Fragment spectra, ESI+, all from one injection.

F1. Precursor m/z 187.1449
86.0973 = 1.00 <C5H12N+>
147.1141 = 0.36
84.0816 = 0.23 <C5H10N+>
129.1034 = 0.15 <C6H13N2O+ loss of C3H6O>
130.0870 = 0.14 <C6H12NO2+ loss of C3H7N>
154.0992 = 0.07
142.1243 = 0.05
Call: Ion formula C9H19N2O2+; adduct and structure open. Estimated probability 0.97. tR 32 s.

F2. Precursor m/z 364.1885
120.0816 = 1.00 <C8H10N+>
166.0873 = 0.96 <C9H12NO2+>
199.1091 = 0.29 <C9H15N2O3+>
153.1026 = 0.08 <C8H13N2O+>
167.0901 = 0.08
181.0997 = 0.06
121.0848 = 0.06
103.0553 = 0.05 <C8H7+>
110.0713 = 0.04 <C5H8N3+>
Call: C18H26N3O5+; most likely C18H25N3O5 as [M+H]+. No structure assigned. Estimated probability 0.97. tR 37 s.

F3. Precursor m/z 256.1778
256.1789 = 1.00 <precursor>
197.1300 = 0.44 <C10H17N2O2+ loss of CH5N3>
169.1344 = 0.26 <C9H17N2O+ loss of C2H5N3O>
98.0608 = 0.10 <C5H8NO+>
239.1514 = 0.08 <C11H19N4O2+ loss of NH3>
84.0818 = 0.08 <C5H10N+>
152.1072 = 0.07 <C9H14NO+>
196.1187 = 0.06 <C8H14N5O+ loss of C3H8O>
127.0874 = 0.06 <C6H11N2O+>
124.1134 = 0.05
198.1357 = 0.05
86.0967 = 0.05 <C5H12N+>
195.1142 = 0.04 <C10H15N2O2+ loss of CH7N3>
170.1359 = 0.03
129.1045 = 0.03
125.0705 = 0.03 <C6H9N2O+>
110.0726 = 0.02
156.0770 = 0.02 <C6H10N3O2+>
Call: C11H22N5O2+; most likely C11H21N5O2 as [M+H]+. No structure assigned. Class: Carboxylic acids and derivatives. Estimated probability 0.91. tR 37 s.
Structure candidates for C11H21N5O2 [M+H]+, most likely first: 11% CC(C)C1NC(=O)C(CCCNC(=N)N)NC1=O (in silico); 89% other

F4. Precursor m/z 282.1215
136.0628 = 1.00 <C5H6N5+>
86.0968 = 0.19 <C5H12N+>
84.0813 = 0.12 <C5H10N+>
282.1205 = 0.12 <precursor>
129.1024 = 0.09 <C6H13N2O+>
120.0816 = 0.08 <C8H10N+>
137.0666 = 0.08
110.0729 = 0.08
152.0577 = 0.06 <C5H6N5O+>
119.0353 = 0.06 <C5H3N4+>
137.0431 = 0.05
175.1225 = 0.05
Call: C11H16N5O4+; most likely C11H15N5O4 as [M+H]+. No structure assigned. Estimated probability 0.97. tR 42 s.
Structure candidates for C11H15N5O4 [M+H]+, most likely first: 11% 3'-O-Methyladenosine, COC1C(CO)OC(n2cnc3c(N)ncnc32)C1O; 7% CC(O)C1OC(n2cnc3c(N)ncnc32)C(O)C1O; 7% 2-methyl-6-(7H-purin-6-ylamino)oxane-3,4,5-triol, CC1OC(Nc2ncnc3nc[nH]c23)C(O)C(O)C1O; 6% CC1(n2cnc3c(N)ncnc32)OC(CO)C(O)C1O; 69% other

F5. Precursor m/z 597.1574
136.0623 = 1.00 <C5H6N5+>
462.1034 = 0.40
268.1057 = 0.39
97.0287 = 0.19 <C5H5O2+>
330.0601 = 0.16
250.0947 = 0.10
463.1087 = 0.09
137.0641 = 0.07
597.1541 = 0.05 <precursor>
Call: C20H26N10O10P+; most likely C20H25N10O10P as [M+H]+. No structure assigned. Class: Purine nucleotides. Estimated probability 0.99. tR 56 s.
Structure candidates for C20H25N10O10P [M+H]+, most likely first: 46% Nc1ncnc2c1ncn2C1OC(COP(=O)(O)OC2C(CO)OC(n3cnc4c(N)ncnc43)C2O)C(O)C1O; 18% Nc1ncnc2c1ncn2C1OC(COP(=O)(O)OC2C(O)C(CO)OC2n2cnc3c(N)ncnc32)C(O)C1O; 3% Nc1ncnc2c1ncn2C1OC(COP(=O)(O)OCC2OC(n3cnc4c(N)ncnc43)C(O)C2O)C(O)C1O; 3% Nc1ncnc2c1ncn2C1OC(CO)C(OP(=O)(O)OC2C(CO)OC(n3cnc4c(N)ncnc43)C2O)C1O; 30% other

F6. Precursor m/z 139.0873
139.0877 = 1.00 <precursor>
121.0763 = 0.24 <C7H9N2+ loss of H2O>
109.0765 = 0.11 <C6H9N2+ loss of CH2O>
108.0689 = 0.03 <C6H8N2+•>
96.0685 = 0.02
122.0786 = 0.02
93.0452 = 0.01 <C5H5N2+ loss of C2H6O>
Call: C7H11N2O+; most likely C7H10N2O as [M+H]+. No structure assigned. Estimated probability 0.93. tR 64 s.
Structure candidates for C7H10N2O [M+H]+, most likely first: 30% 2-(3-methylpyrazin-2-yl)ethanol, Cc1nccnc1CCO; 21% 2-(6-methylpyrazin-2-yl)ethanol, Cc1cncc(CCO)n1; 5% 2-(5-methylpyrazin-2-yl)ethanol, Cc1cnc(CCO)cn1; 3% 3-(2-methyl-1H-imidazol-5-yl)prop-2-en-1-ol, Cc1ncc(C=CCO)[nH]1; 41% other

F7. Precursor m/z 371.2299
371.2299 = 1.00 <precursor>
84.0811 = 0.38 <C5H10N+>
86.0971 = 0.21 <C5H12N+>
84.0442 = 0.16 <C4H6NO+>
147.1161 = 0.16 <C11H15+>
129.1035 = 0.16
173.0941 = 0.15 <C10H11N3+•>
130.0860 = 0.13 <C6H12NO2+>
129.0676 = 0.11
112.0878 = 0.09 <C5H10N3+>
197.1293 = 0.09 <C10H17N2O2+>
110.0726 = 0.06
369.2084 = 0.04
115.0543 = 0.04 <C9H7+>
136.0762 = 0.03 <C8H10NO+>
113.0724 = 0.03
157.1067 = 0.03
344.1762 = 0.03
Call: Ion formula C17H31N4O5+; adduct and structure open. Class: Polypeptides. Estimated probability 1.00. tR 65 s.
Structure candidates, most likely first: 20% Pyroglutamylisoleucyllysine, CCC(C)C(NC(=O)C1CCC(=O)N1)C(=O)NC(CCCCN)C(=O)O as [M+H]+; 7% PyroGlu-Leu-Lys, CC(C)CC(NC(=O)C1CCC(=O)N1)C(=O)NC(CCCCN)C(=O)O as [M+H]+; 4% glutamylisoleucyllysine, CCC(C)C(NC(=O)C(N)CCC(=O)O)C(=O)NC(CCCCN)C(=O)O as [M+H-H2O]+; 4% glutamylleucyllysine, CC(C)CC(NC(=O)C(N)CCC(=O)O)C(=O)NC(CCCCN)C(=O)O as [M+H-H2O]+; 65% other

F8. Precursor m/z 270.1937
270.1935 = 1.00 <precursor>
211.1456 = 0.41 <C11H19N2O2+ loss of CH5N3>
183.1499 = 0.25 <C10H19N2O+ loss of C2H5N3O>
98.0598 = 0.16 <C5H8NO+>
86.0973 = 0.09 <C5H12N+>
138.1289 = 0.07 <C9H16N+>
253.1680 = 0.06
212.1494 = 0.05
166.1233 = 0.04 <C10H16NO+>
141.1027 = 0.04 <C7H13N2O+>
129.1047 = 0.04
84.0813 = 0.03 <C5H10N+>
113.1063 = 0.03
85.0408 = 0.02 <C3H5N2O+>
110.0720 = 0.02 <C5H8N3+>
115.0891 = 0.02
167.1262 = 0.02
184.1520 = 0.02
Call: C12H24N5O2+; most likely C12H23N5O2 as [M+H]+. No structure assigned. Class: Carboxylic acids and derivatives. Estimated probability 0.96. tR 74 s.
Structure candidates for C12H23N5O2 [M+H]+, most likely first: 44% cyclo(L-Leu-Arg), CC(C)CC1NC(=O)C(CCCNC(=N)N)NC1=O; 7% CCC(C)C1NC(=O)C(CCCNC(=N)N)NC1=O (in silico); 49% other

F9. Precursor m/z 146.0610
146.0611 = 1.00 <precursor>
118.0661 = 0.94 <C8H8N+ loss of CO>
91.0549 = 0.12 <C7H7+ loss of C2HNO>
117.0592 = 0.07
119.0693 = 0.06
Call: Ion formula C9H8NO+; adduct and structure open. Estimated probability 1.00. tR 74 s.

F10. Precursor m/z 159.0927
159.0928 = 1.00 <precursor>
132.0819 = 0.21 <C9H10N+ loss of HCN>
142.0664 = 0.09 <C10H8N+ loss of NH3>
130.0658 = 0.08 <C9H8N+ loss of CH3N>
115.0546 = 0.06 <C9H7+ loss of CH4N2>
117.0577 = 0.06 <C8H7N+•>
133.0838 = 0.02
143.0701 = 0.02
131.0708 = 0.02
118.0665 = 0.01
106.9907 = 0.01
140.0513 = 0.01
86.0610 = 0.01
132.0464 = 0.01
Call: C10H11N2+; most likely C10H10N2 as [M+H]+. No structure assigned. Class: Indoles and derivatives. Estimated probability 0.93. tR 77 s.
Structure candidates for C10H10N2 [M+H]+, most likely first: 39% 1,2,3,4-tetrahydropyrrolo[2,3-b]indole, c1ccc2c3c([nH]c2c1)NCC3; 10% 3-(aziridin-2-yl)-1H-indole, c1ccc2c(C3CN3)c[nH]c2c1; 6% 2-(1H-indol-3-yl)ethanimine, N=CCc1c[nH]c2ccccc12; 45% other

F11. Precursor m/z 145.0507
85.0289 = 1.00 <C4H5O2+ loss of C2H4O2>
97.0291 = 0.59 <C5H5O2+ loss of CH4O2>
127.0396 = 0.47 <C6H7O3+ loss of H2O>
145.0484 = 0.24 <precursor>
81.0335 = 0.19 <C5H5O+ loss of CH2O2 + H2O>
109.0278 = 0.17 <C6H5O2+ loss of 2 H2O>
99.0452 = 0.12 <C5H7O2+ loss of CH2O2>
140.0443 = 0.04
Call: Ion formula C6H9O4+; adduct and structure open. Estimated probability 1.00. tR 114 s.

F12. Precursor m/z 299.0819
163.0434 = 1.00 <C6H11O3S+>
145.0328 = 0.66 <C6H9O2S+>
137.0465 = 0.29 <C5H5N4O+>
86.0969 = 0.21
75.0269 = 0.21 <C3H7S+>
84.0811 = 0.16
97.0290 = 0.14 <C5H5O2+>
129.1035 = 0.13
103.0218 = 0.12 <C4H7OS+>
110.0719 = 0.08
164.0460 = 0.07
229.1556 = 0.05
120.0817 = 0.05
Call: Formula C11H14N4O4S, ion [M+H]+. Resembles 5'-Methylthioinosine (CSCC1OC(n2cnc3c(=O)nc[nH]c32)C(O)C1O) but not peak for peak; possibly an isomer. Belongs to 5-deoxyribonucleosides. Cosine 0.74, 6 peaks. tR 132 s.

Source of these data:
Source: Eggerthella lenta
Instrument: maXis
Study design: Thirty isolates of Eggerthella lenta and a few related species were grown for 72 h in ISP2 medium with 1% arginine under anaerobic conditions. Each isolate was analysed in triplicate by untargeted LC-MS, with blanks included. The design compares metabolite profiles across strains.
Preparation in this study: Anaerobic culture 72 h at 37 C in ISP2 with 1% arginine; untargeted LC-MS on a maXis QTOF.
Strain: A2
Method: maXis
Medium: ISP2 with 1% arginine
Time: 72 h
Setting: anaerobic, 37 C
Study: UCSF E lenta cultures of 30 isolates
